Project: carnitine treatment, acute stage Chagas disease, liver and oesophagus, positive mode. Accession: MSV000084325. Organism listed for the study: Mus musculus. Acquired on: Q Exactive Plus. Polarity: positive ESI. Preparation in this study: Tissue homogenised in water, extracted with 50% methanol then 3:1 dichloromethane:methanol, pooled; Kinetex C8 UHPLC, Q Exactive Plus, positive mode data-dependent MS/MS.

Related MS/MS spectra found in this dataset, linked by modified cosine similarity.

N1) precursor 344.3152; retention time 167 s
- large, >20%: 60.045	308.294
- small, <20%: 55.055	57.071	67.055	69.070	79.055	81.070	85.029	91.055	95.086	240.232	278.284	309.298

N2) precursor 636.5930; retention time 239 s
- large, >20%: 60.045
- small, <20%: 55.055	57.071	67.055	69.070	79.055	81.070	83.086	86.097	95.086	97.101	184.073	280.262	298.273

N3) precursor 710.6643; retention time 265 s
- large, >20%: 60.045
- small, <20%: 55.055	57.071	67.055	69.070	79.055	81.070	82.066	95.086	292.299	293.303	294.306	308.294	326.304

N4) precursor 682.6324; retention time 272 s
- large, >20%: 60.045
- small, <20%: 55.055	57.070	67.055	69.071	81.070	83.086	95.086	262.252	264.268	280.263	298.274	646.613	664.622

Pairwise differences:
N3 vs N4: delta m/z 28.032, +C2H4
N4 vs N2: delta m/z 46.039, +C2H6O
N2 vs N1: delta m/z 292.278, +C20H36O

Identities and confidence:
N4: Likely formula C42H83NO5 ([M+H]+, ion C42H84NO5+). Class: Sphingolipids.
N3: Likely formula C44H87NO5 ([M+H]+, ion C44H88NO5+). Class: Sphingolipids.
N2: Likely formula C40H77NO4 ([M+H]+, ion C40H78NO4+).
N1: Likely formula C20H41NO3 ([M+H]+, ion C20H42NO3+).
